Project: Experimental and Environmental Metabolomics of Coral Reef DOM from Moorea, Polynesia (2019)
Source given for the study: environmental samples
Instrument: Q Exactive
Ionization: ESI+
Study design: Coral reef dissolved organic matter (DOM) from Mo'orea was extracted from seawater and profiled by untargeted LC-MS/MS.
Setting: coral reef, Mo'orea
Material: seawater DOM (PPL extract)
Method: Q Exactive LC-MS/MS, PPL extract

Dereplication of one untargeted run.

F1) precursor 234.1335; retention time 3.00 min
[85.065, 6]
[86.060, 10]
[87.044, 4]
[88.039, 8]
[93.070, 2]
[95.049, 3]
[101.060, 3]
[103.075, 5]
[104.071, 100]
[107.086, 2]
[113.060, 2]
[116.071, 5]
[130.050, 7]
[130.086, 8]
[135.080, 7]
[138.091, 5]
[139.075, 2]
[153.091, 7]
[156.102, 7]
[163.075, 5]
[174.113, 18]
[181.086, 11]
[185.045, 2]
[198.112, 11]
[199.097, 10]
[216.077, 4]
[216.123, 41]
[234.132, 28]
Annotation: C10H20NO5+; most likely C10H19NO5 as [M+H]+. No structure assigned.
Peaks: m/z 234.132 C10H20NO5+ (precursor) | m/z 216.123 C10H18NO4+ (loss of H2O) | m/z 199.097 C10H15O4+ (loss of H2O + NH3) | m/z 198.112 C10H16NO3+ (loss of 2 H2O) | m/z 181.086 C10H13O3+ (loss of 2 H2O + NH3) | m/z 174.113 C8H16NO3+ (loss of C2H4O2) | m/z 163.075 C10H11O2+ (loss of H9NO3) | m/z 156.102 C8H14NO2+ (loss of C2H6O3) | m/z 153.091 C9H13O2+ (loss of CH7NO3) | m/z 138.091 C8H12NO+ (loss of C2H8O4) | m/z 135.080 C9H11O+ (loss of CH9NO4) | m/z 130.086 C6H12NO2+ (loss of C4H8O3) | m/z 130.050 C5H8NO3+ (loss of C5H12O2) | m/z 116.071 C5H10NO2+ (loss of C5H10O3) | m/z 104.071 C4H10NO2+ (loss of C6H10O3) | m/z 103.075 C5H11O2+ (loss of C5H9NO3) | m/z 88.039 C3H6NO2+ (loss of C7H14O3) | m/z 86.060 C4H8NO+ (loss of C6H12O4) | m/z 85.065 C5H9O+ (loss of C5H11NO4)

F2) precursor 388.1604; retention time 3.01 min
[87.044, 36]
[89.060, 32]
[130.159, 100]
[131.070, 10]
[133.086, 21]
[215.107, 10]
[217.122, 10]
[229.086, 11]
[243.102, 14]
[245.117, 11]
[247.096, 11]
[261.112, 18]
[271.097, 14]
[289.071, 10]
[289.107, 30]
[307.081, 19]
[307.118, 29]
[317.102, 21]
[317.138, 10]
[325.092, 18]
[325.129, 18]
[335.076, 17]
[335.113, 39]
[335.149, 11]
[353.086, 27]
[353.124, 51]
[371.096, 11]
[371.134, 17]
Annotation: Ion formula C17H26NO9+; adduct and structure open.
Peaks: m/z 371.134 C17H23O9+ (loss of NH3) | m/z 353.124 C17H21O8+ (loss of H2O + NH3) | m/z 335.113 C17H19O7+ (loss of 2 H2O + NH3) | m/z 325.129 C16H21O7+ (loss of CH5NO2) | m/z 325.092 C15H17O8+ (loss of C2H9NO) | m/z 317.102 C17H17O6+ (loss of H9NO3) | m/z 307.118 C16H19O6+ (loss of CH7NO3) | m/z 307.081 C15H15O7+ (loss of C2H11NO2) | m/z 289.107 C16H17O5+ (loss of CH9NO4) | m/z 289.071 C15H13O6+ (loss of C2H13NO3) | m/z 271.097 C16H15O4+ (loss of CH11NO5) | m/z 261.112 C15H17O4+ (loss of C2H9NO5) | m/z 247.096 C14H15O4+ (loss of C3H11NO5) | m/z 245.117 C15H17O3+ (loss of C2H9NO6) | m/z 243.102 C15H15O3+ (loss of C2H11NO6) | m/z 229.086 C14H13O3+ (loss of C3H13NO6) | m/z 217.122 C14H17O2+ (loss of C3H9NO7) | m/z 215.107 C14H15O2+ (loss of C3H11NO7) | m/z 133.086 C6H13O3+ | m/z 131.070 C6H11O3+ | m/z 89.060 C4H9O2+ | m/z 87.044 C4H7O2+

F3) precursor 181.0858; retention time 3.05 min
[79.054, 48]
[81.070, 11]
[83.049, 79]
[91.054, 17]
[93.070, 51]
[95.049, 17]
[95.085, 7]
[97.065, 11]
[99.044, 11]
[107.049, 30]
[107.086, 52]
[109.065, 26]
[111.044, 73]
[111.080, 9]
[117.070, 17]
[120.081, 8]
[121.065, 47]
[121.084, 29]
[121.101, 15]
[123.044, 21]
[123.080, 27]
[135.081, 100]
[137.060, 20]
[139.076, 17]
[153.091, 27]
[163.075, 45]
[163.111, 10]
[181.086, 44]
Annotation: Ion formula C10H13O3+; adduct and structure open. May be an in-source fragment.
Peaks: m/z 181.086 C10H13O3+ (precursor) | m/z 163.075 C10H11O2+ (loss of H2O) | m/z 153.091 C9H13O2+ (loss of CO) | m/z 139.076 C8H11O2+ (loss of C2H2O) | m/z 137.060 C8H9O2+ (loss of C2H4O) | m/z 135.081 C9H11O+ (loss of CH2O2) | m/z 123.080 C8H11O+ (loss of C2H2O2) | m/z 123.044 C7H7O2+ (loss of C3H6O) | m/z 121.065 C8H9O+ (loss of C2H4O2) | m/z 117.070 C9H9+ (loss of CH2O2 + H2O) | m/z 111.080 C7H11O+ (loss of C3H2O2) | m/z 111.044 C6H7O2+ (loss of C4H6O) | m/z 109.065 C7H9O+ (loss of C3H4O2) | m/z 107.086 C8H11+ (loss of C2H2O3) | m/z 107.049 C7H7O+ (loss of C3H6O2) | m/z 99.044 C5H7O2+ (loss of C5H6O) | m/z 97.065 C6H9O+ (loss of C4H4O2) | m/z 95.085 C7H11+ (loss of C3H2O3) | m/z 95.049 C6H7O+ (loss of C4H6O2) | m/z 93.070 C7H9+ (loss of C3H4O3) | m/z 91.054 C7H7+ (loss of C3H6O3) | m/z 83.049 C5H7O+ (loss of C5H6O2) | m/z 81.070 C6H9+ (loss of C4H4O3) | m/z 79.054 C6H7+ (loss of C4H6O3)

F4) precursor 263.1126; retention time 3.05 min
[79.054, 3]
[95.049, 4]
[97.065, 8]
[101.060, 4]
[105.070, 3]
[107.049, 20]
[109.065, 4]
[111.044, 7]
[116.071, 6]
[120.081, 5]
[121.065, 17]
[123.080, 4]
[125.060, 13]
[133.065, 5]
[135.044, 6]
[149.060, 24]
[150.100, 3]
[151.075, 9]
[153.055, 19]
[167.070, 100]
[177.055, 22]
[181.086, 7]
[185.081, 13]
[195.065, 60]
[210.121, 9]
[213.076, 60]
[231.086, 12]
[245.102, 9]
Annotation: C11H19O7+; most likely C11H18O7 as [M+H]+. No structure assigned.
Peaks: m/z 245.102 C11H17O6+ (loss of H2O) | m/z 231.086 C10H15O6+ (loss of CH4O) | m/z 213.076 C10H13O5+ (loss of CH6O2) | m/z 195.065 C10H11O4+ (loss of CH8O3) | m/z 185.081 C9H13O4+ (loss of C2H6O3) | m/z 181.086 C10H13O3+ (loss of CH6O4) | m/z 177.055 C10H9O3+ (loss of CH10O4) | m/z 167.070 C9H11O3+ (loss of C2H8O4) | m/z 153.055 C8H9O3+ (loss of C3H10O4) | m/z 151.075 C9H11O2+ (loss of C2H8O5) | m/z 149.060 C9H9O2+ (loss of C2H10O5) | m/z 135.044 C8H7O2+ (loss of C3H12O5) | m/z 133.065 C9H9O+ (loss of C2H10O6) | m/z 125.060 C7H9O2+ (loss of C4H10O5) | m/z 121.065 C8H9O+ (loss of C3H10O6) | m/z 111.044 C6H7O2+ (loss of C5H12O5) | m/z 109.065 C7H9O+ (loss of C4H10O6) | m/z 107.049 C7H7O+ (loss of C4H12O6) | m/z 97.065 C6H9O+ (loss of C5H10O6)

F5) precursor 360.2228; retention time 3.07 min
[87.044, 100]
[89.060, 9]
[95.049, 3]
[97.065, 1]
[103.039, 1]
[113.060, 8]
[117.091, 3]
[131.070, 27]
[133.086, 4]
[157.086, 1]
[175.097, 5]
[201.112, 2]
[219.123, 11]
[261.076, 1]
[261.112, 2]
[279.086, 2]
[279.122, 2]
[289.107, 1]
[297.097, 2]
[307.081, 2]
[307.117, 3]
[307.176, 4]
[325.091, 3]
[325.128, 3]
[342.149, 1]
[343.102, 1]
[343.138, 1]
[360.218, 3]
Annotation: Ion formula C14H34NO9+; adduct and structure open. This ion alone may not settle the call.
Peaks: m/z 307.176 C14H27O7+ (loss of 2 H2O + NH3) | m/z 175.097 C8H15O4+ (loss of C6H19NO5) | m/z 133.086 C6H13O3+ | m/z 131.070 C6H11O3+ | m/z 113.060 C6H9O2+ | m/z 89.060 C4H9O2+ | m/z 87.044 C4H7O2+
